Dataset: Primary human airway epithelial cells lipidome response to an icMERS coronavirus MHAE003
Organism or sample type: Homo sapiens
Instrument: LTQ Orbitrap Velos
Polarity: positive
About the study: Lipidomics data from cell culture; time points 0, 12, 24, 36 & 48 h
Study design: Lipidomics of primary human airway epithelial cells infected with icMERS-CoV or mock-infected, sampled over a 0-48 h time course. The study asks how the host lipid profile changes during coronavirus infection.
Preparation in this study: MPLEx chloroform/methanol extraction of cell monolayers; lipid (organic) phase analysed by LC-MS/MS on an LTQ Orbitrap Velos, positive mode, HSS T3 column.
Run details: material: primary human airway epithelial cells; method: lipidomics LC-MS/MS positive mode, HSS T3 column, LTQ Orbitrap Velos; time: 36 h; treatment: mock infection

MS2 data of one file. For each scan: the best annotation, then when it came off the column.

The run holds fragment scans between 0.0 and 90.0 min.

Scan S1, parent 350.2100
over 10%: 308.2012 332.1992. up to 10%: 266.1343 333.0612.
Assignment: Ion formula probably C23H28NO2+. Confidence 0.86. Observed at 6.66 min.

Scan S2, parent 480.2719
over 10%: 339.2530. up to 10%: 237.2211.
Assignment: The ion is C22H43NO8P+. Likely class: Glycerophospholipids. Confidence 0.95. Observed at 16.90 min.

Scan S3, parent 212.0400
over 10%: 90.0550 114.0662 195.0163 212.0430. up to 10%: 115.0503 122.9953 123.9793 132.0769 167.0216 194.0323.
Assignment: Ion C4H11N3O5P+, likely [M+H]+ of C4H10N3O5P; structure open. Confidence 0.92. Observed at 3.61 min.

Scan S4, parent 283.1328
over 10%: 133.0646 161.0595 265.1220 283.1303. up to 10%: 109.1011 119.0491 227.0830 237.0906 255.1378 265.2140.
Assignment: The ion is C18H19O3+. Confidence 0.92. Observed at 9.65 min.

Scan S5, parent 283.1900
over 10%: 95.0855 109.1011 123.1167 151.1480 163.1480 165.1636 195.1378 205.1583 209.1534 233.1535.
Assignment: Ion C16H27O4+, likely [M+H]+ of C16H26O4; structure open. Confidence 0.86. Observed at 11.14 min.

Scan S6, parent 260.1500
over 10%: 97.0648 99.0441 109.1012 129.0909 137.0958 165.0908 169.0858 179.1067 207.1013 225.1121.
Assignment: The ion is C12H22NO5+. Confidence 1.00. Observed at 4.31 min.

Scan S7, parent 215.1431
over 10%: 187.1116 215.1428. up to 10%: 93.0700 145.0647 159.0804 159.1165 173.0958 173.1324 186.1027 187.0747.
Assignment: The ion is C15H19O+. Confidence 1.00. Observed at 10.38 min.

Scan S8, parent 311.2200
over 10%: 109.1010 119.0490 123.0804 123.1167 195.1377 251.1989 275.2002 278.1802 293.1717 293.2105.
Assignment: The ion is C18H31O4+. Confidence 0.99. Observed at 7.48 min.

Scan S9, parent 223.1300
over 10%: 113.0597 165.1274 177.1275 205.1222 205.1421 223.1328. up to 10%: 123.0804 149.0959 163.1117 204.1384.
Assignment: The ion is C13H19O3+. Confidence 0.92. Observed at 5.68 min.

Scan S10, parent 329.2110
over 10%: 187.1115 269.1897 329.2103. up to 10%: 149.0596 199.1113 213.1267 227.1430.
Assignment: The ion is C21H29O3+. Likely class: Prenol lipids. Confidence 1.00. Observed at 17.37 min.

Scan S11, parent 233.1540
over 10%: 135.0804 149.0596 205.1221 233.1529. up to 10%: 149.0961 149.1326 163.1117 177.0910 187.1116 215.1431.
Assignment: The ion is C15H21O2+. Confidence 1.00. Observed at 13.34 min.

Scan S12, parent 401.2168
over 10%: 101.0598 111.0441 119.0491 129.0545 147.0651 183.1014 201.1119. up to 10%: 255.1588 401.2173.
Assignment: The ion is C20H33O8+. Likely class: Carboxylic acids and derivatives. Confidence 1.00. Observed at 7.51 min.

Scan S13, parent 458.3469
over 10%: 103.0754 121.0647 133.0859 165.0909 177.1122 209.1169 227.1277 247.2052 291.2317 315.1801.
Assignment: Ion C25H48NO6+, likely [M+NH4]+ of C25H44O6; structure open. Likely class: Benzene and substituted derivatives. Confidence 0.99. Observed at 17.65 min.
Possible structures for C25H44O6 [M+NH4]+ (probability): 0.43 CCCCCCC(C)(C)c1ccc(OCCOCCOCCOCCOCCO)cc1; 0.11 CCCCCCCCCc1ccc(OCCOCCOCCOCCOCCO)cc1; 0.04 CCCCCC(C)(CC)c1ccc(OCCOCCOCCOCCOCCO)cc1; 0.04 CCC(C)CCC(CC)c1ccc(OCCOCCOCCOCCOCCO)cc1; 0.38 other

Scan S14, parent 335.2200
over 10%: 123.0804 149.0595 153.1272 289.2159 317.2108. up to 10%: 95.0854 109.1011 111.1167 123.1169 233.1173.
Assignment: Ion C20H31O4+, likely [M+H]+ of C20H30O4; structure open. Confidence 0.71. Observed at 11.85 min.

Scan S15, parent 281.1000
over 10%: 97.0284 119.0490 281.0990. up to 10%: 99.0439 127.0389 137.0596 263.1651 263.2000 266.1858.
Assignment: The ion is C14H17O6+. Confidence 0.95. Observed at 7.35 min.

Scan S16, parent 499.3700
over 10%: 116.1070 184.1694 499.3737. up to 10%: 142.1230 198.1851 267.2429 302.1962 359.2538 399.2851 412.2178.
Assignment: Ion C27H51N2O6+, likely [M+H]+ of C27H50N2O6; structure open. Confidence 0.93. Observed at 9.42 min.

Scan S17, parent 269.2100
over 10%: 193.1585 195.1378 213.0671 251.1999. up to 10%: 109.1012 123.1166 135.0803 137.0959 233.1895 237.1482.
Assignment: The ion is C16H29O3+. Confidence 0.96. Observed at 9.16 min.

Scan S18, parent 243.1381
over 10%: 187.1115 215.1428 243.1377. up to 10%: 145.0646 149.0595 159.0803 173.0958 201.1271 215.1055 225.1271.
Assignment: The ion is C16H19O2+. Confidence 0.92. Observed at 10.36 min.

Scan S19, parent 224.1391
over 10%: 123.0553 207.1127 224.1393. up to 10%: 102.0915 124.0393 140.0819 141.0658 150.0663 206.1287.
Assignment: Ion C11H18N3O2+, likely [M+H]+ of C11H17N3O2; structure open. Confidence 0.92. Observed at 10.79 min.

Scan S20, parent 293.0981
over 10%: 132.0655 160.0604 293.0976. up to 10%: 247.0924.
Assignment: Best structure, with high confidence: EDTA, O=C(O)CN(CCN(CC(=O)O)CC(=O)O)CC(=O)O (C10H16N2O8, [M+H]+). Likely class: Carboxylic acids and derivatives. Confidence 0.94. Observed at 2.58 min.
Possible structures for C10H16N2O8 [M+H]+ (probability): 0.94 EDTA, O=C(O)CN(CCN(CC(=O)O)CC(=O)O)CC(=O)O; 0.06 other

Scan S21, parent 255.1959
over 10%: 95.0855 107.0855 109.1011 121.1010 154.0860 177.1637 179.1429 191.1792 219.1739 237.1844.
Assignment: The ion is C15H27O3+. Confidence 1.00. Observed at 7.41 min.

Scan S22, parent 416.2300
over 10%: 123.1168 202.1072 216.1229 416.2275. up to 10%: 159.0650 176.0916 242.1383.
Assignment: Ion C20H34NO8+, likely [M+H]+ of C20H33NO8; structure open. Confidence 0.96. Observed at 4.05 min.
Possible structures for C20H33NO8 [M+H]+ (probability): 0.17 COC(=O)CCC(=O)OCCN1C(C)(C)CC(OC(=O)CCC(=O)O)CC1(C)C (in silico); 0.83 other

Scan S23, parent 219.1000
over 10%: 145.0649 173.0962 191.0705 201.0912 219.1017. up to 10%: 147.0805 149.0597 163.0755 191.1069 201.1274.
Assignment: The ion is C13H15O3+. Confidence 1.00. Observed at 6.52 min.

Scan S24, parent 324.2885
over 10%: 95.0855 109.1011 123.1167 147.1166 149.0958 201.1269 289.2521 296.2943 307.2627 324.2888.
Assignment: The ion is C20H38NO2+. Confidence 1.00. Observed at 17.88 min.

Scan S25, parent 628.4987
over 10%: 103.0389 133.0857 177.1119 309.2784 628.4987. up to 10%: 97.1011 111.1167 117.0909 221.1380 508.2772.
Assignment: Ion C32H70NO10+, likely [M+NH4]+ of C32H66O10; structure open. Likely class: Organooxygen compounds. Confidence 0.98. Observed at 23.31 min.
Possible structures for C32H66O10 [M+NH4]+ (probability): 0.50 CCCCCCCCCCCCCCOCCOCCOCCOCCOCCOCCOCCOCCOCCO; 0.50 other

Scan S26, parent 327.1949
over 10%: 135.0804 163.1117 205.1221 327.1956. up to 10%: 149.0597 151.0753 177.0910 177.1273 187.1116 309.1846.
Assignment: The ion is C21H27O3+. Confidence 0.99. Observed at 17.20 min.

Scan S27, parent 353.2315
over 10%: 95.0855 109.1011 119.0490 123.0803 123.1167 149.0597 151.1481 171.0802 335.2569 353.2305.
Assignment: The ion is C20H33O5+. Confidence 0.97. Observed at 9.08 min.

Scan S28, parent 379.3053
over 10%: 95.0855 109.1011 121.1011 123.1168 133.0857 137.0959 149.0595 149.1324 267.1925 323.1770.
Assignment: Ion C20H43O6+, likely [M+H]+ of C20H42O6; structure open. Likely class: Organooxygen compounds. Confidence 0.97. Observed at 15.20 min.
Possible structures for C20H42O6 [M+H]+ (probability): 0.38 2-[2-[2-[2-(2-decoxyethoxy)ethoxy]ethoxy]ethoxy]ethanol, CCCCCCCCCCOCCOCCOCCOCCOCCO; 0.03 CCCCCCC(C)CCOCCOCCOCCOCCOCCO; 0.59 other

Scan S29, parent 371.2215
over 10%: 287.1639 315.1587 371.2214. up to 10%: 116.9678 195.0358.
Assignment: Ion formula probably C23H31O4+. Confidence 0.57. Observed at 21.48 min.

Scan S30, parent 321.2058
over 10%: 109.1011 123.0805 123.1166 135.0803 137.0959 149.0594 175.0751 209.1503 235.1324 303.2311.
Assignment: Ion formula probably C19H29O4+. Confidence 0.81. Observed at 11.56 min.

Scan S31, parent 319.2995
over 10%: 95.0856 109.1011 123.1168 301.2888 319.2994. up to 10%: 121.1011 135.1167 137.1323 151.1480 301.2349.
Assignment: The ion is C22H39O+. Likely class: Fatty Acyls. Confidence 1.00. Observed at 21.51 min.

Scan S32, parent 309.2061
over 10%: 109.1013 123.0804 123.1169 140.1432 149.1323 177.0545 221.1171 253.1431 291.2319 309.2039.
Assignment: The ion is C18H29O4+. Confidence 0.93. Observed at 10.16 min.
